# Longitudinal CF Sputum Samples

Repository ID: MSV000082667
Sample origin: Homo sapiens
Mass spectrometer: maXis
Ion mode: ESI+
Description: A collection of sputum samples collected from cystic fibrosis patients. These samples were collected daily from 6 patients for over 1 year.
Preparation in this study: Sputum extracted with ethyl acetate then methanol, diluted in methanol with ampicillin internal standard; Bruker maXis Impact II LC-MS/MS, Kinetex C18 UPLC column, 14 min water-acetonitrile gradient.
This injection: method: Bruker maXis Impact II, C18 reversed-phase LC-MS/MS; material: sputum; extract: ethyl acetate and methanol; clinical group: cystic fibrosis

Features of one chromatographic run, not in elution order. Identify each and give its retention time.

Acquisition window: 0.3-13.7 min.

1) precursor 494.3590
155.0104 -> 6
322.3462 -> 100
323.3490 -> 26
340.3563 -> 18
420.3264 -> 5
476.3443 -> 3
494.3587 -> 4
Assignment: LPE O-20:1, C25H52NO6P, [M+H]+ (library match). Observed at 508 s.

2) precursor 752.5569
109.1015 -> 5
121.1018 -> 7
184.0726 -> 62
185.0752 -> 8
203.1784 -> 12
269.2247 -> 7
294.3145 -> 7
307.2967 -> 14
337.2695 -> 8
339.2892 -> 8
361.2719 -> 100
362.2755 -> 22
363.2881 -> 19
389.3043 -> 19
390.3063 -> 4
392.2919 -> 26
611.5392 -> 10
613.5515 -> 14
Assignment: Composition C41H80NNaO7P+; not identified further. This ion alone may not settle the call. Estimated probability 0.92. Observed at 539 s.

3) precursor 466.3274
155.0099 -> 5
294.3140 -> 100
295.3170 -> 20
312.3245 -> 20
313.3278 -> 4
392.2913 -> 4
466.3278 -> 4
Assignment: Composition C23H49NO6P+; not identified further. Class: Glycerophospholipids. Estimated probability 1.00. Observed at 459 s.

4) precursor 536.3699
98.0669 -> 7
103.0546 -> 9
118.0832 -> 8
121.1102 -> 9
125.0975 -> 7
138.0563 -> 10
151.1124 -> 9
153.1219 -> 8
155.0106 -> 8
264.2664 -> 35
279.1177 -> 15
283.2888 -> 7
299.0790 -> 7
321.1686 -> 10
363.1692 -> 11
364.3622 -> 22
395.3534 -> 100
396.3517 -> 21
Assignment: Fragments are those of a lysophosphatidylethanolamine. Mass fits LPE 22:1, C27H54NO7P, as [M+H]+. Observed at 497 s.

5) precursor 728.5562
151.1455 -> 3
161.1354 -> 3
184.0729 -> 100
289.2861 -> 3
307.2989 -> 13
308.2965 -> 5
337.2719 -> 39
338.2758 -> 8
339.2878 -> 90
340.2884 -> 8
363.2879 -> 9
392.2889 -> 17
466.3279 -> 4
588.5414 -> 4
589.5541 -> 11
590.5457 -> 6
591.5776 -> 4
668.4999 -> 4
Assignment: Composition C41H79NO7P+; not identified further. Class: Glycerophospholipids. Estimated probability 1.00. Observed at 466 s.

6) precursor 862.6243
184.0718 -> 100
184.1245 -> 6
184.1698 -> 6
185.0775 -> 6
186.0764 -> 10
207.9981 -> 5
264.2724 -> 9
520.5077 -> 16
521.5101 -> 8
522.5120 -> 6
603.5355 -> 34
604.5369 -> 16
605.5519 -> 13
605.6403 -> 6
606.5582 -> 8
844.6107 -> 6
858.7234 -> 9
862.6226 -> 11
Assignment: Level 3: PC 42:6 | C50H88NO8P | [M+H]+. Observed at 520 s.

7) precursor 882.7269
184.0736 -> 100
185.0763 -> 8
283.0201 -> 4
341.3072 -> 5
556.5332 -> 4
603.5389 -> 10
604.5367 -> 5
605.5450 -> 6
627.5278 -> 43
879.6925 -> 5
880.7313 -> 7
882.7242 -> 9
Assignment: [M+H]+ of PC O-44:3, C52H100NO7P (rule-based lipid annotation). Observed at 481 s.

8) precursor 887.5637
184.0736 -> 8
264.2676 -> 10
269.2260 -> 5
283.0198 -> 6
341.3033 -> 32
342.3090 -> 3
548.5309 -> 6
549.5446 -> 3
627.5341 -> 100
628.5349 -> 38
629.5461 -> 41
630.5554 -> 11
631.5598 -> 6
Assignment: C47H84O13P+; most likely C47H83O13P as [M+H]+. No structure assigned. Class: Glycerophospholipids. Estimated probability 0.95. Observed at 477 s.

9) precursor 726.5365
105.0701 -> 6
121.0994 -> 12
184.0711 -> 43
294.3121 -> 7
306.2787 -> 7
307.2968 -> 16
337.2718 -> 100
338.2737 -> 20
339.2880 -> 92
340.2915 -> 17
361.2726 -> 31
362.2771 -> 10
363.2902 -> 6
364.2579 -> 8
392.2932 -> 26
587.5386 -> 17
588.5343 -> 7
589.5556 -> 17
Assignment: C41H77NO7P+; most likely C41H76NO7P as [M+H]+. No structure assigned. Class: Glycerophospholipids. Estimated probability 0.96. Observed at 551 s.

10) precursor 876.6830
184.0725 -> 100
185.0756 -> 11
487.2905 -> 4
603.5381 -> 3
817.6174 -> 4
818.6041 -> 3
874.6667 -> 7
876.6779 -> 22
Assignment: [M+H]+ of PC O-44:6, C52H94NO7P (rule-based lipid annotation). Sum composition; the individual chains are not resolved. Observed at 494 s.

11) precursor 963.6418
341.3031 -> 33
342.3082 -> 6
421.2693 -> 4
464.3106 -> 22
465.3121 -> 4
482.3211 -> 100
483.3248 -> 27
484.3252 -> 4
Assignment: Composition C46H97N2O14P2+; not identified further. Class: Glycerophospholipids. Estimated probability 0.95. Observed at 445 s.

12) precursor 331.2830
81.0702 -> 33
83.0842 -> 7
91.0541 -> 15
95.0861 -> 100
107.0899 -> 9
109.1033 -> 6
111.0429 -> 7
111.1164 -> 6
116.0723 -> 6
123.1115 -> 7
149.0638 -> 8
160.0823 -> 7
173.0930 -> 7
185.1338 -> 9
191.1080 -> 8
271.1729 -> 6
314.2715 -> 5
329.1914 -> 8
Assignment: Composition C19H39O4+; not identified further. Estimated probability 0.99. Observed at 507 s.
Possible structures for C19H38O4 [M+H]+ (probability): 2,4-dihydroxyheptadecyl acetate, CCCCCCCCCCCCCC(O)CC(O)COC(C)=O 11%; none of these 89%

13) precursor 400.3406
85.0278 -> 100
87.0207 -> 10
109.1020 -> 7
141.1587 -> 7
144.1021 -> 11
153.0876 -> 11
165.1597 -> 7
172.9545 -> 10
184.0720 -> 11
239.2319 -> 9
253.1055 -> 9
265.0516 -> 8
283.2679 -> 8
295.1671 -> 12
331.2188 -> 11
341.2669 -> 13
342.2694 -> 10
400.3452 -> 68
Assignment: Level 3: CAR 16:0 | C23H45NO4 | [M+H]+. Branching and the place of the chain on the backbone are not determined. Observed at 455 s.

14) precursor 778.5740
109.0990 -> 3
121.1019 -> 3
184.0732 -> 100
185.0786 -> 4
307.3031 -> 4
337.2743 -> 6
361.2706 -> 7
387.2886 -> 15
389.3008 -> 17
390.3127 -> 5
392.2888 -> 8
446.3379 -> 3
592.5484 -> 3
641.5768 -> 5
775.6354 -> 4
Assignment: Composition C45H81NO7P+; not identified further. Class: Glycerophospholipids. Estimated probability 0.96. Observed at 441 s.

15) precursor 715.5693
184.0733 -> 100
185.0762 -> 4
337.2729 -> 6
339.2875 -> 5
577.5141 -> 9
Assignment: Lipid: SM 35:2;O2 (C40H79N2O6P, [M+H]+). Observed at 534 s.

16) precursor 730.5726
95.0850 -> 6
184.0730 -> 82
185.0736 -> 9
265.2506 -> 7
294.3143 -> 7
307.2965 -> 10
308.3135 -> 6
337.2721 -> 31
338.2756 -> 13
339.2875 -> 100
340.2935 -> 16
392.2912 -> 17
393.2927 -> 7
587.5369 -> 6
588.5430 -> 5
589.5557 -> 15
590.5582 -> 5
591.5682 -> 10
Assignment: Composition C41H81NO7P+; not identified further. Class: Glycerophospholipids. Estimated probability 1.00. Observed at 438 s.

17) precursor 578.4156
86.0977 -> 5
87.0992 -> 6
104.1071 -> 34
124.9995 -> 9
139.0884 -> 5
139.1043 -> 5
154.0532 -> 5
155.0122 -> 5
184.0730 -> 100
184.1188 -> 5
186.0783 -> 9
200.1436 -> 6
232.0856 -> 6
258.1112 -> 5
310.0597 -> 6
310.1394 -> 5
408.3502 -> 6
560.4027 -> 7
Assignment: lysophosphatidylcholine; LPC 22:1; C30H60NO7P; [M+H]+. Double-bond position and branching are not determined. Observed at 499 s.

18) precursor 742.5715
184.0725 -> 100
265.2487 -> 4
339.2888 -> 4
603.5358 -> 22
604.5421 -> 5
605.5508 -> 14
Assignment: Lipid: PC O-34:3 (C42H80NO7P, [M+H]+). Only the total of carbons and double bonds is known. Observed at 465 s.

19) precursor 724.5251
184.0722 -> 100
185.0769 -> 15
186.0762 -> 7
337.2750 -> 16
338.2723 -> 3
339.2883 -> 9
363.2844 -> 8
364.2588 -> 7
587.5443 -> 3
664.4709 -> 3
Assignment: Composition C41H75NO7P+; not identified further. Class: Glycerophospholipids. Estimated probability 0.94. Observed at 485 s.

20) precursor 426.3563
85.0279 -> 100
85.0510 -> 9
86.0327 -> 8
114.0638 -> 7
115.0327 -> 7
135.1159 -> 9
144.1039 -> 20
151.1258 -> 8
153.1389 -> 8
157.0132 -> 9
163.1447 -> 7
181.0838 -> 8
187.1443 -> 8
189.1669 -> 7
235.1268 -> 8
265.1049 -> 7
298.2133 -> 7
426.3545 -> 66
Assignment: Composition C25H48NO4+; not identified further. Class: Fatty Acyls. Estimated probability 0.97. Observed at 466 s.

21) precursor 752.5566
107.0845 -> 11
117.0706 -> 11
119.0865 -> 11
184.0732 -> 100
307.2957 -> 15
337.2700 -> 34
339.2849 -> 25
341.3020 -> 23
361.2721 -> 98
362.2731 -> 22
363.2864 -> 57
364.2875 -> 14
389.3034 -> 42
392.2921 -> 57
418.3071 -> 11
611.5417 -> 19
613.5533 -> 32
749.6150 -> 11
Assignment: Composition C43H79NO7P+; not identified further. Class: Glycerophospholipids. Estimated probability 0.99. Observed at 445 s.
